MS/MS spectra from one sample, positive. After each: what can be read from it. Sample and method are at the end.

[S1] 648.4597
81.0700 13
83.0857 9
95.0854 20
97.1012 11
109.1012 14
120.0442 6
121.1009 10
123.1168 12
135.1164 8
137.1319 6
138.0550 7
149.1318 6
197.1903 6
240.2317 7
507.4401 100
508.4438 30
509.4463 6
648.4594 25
Fragment formulas: 507.4401 C32H59O4+, 109.1012 C8H13+, 95.0854 C7H11+, 81.0700 C6H9+. Lipid: PE 29:1 (C34H66NO8P, [M+H]+). RT 1163 s.

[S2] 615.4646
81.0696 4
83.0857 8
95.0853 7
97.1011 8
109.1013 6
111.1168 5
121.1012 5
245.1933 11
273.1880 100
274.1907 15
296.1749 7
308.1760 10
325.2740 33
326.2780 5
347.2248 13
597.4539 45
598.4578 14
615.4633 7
Formula C35H66O6S ([M+H]+), rings plus double bonds: 3. No structure assigned. RT 1167 s.

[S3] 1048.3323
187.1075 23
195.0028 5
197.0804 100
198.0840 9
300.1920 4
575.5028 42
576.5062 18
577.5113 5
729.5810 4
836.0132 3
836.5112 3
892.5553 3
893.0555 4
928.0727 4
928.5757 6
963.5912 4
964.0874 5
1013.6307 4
Not annotated. RT 1171 s.

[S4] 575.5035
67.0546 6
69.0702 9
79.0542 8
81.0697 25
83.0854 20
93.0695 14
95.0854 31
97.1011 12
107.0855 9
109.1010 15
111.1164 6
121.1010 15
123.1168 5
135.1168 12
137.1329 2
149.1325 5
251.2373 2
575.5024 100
The ion is best explained as C37H67O4+. Co-elutes with S3, which gives this ion as a fragment: possibly formed in the source. RT 1174 s.

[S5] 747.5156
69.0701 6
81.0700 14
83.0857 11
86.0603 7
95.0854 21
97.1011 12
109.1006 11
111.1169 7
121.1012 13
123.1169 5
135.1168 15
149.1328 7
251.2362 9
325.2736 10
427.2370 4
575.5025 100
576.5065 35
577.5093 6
Tentative composition C40H76O10P+. RT 1174 s.

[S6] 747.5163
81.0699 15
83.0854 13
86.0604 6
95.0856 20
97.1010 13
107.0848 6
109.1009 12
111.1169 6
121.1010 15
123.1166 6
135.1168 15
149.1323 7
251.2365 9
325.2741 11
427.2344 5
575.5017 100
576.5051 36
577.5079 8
Assigned ions: 575.5017 C37H67O4+, 95.0856 C7H11+, 81.0699 C6H9+. Tentative composition C40H76O10P+. RT 1176 s.

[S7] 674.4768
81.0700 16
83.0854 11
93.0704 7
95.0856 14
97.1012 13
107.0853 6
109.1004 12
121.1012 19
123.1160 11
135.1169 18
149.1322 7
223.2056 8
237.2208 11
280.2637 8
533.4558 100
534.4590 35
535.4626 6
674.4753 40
Main product ions: 533.4558 C34H61O4+, 135.1169 C10H15+, 121.1012 C9H13+. PE 31:2, C36H68NO8P, [M+H]+; phosphatidylethanolamine by its class-specific fragments. RT 1176 s.

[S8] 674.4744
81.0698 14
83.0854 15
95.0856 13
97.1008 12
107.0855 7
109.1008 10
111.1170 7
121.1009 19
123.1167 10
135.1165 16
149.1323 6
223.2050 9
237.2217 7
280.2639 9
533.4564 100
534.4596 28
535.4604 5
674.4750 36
Main product ions: 533.4564 C34H61O4+, 135.1165 C10H15+, 121.1009 C9H13+. Fragments are those of a phosphatidylethanolamine. Mass fits PE 31:2, C36H68NO8P, as [M+H]+. RT 1177 s.

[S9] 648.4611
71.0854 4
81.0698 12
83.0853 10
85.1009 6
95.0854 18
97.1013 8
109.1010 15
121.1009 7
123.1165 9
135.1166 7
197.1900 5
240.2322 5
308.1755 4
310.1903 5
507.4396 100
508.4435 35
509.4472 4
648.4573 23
PE 29:1, C34H66NO8P, [M+H]+; phosphatidylethanolamine by its class-specific fragments. RT 1177 s.

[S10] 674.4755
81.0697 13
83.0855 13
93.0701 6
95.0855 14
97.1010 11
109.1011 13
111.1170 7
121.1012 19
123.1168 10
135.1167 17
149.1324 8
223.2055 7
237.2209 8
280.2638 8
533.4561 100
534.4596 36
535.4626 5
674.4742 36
phosphatidylethanolamine; PE 31:2; C36H68NO8P; [M+H]+. RT 1178 s.

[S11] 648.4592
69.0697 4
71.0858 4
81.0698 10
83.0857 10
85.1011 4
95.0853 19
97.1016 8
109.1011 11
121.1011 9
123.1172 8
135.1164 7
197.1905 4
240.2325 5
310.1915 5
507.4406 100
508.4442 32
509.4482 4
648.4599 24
phosphatidylethanolamine; PE 29:1; C34H66NO8P; [M+H]+. RT 1178 s.

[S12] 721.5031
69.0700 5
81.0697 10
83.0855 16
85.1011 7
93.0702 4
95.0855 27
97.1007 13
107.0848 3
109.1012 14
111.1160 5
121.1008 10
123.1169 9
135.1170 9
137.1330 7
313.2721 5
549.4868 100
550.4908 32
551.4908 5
C38H74O10P+; most likely C38H73O10P as [M+H]+. No structure assigned. RT 1179 s.

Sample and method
Organism: Pseudoalteromonas
Instrument: impact II
Study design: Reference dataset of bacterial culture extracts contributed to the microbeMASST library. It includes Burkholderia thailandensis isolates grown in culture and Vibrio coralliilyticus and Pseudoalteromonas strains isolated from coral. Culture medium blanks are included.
Sample: material: bacterial culture from coral isolate; extract: dried (lyophilized) material
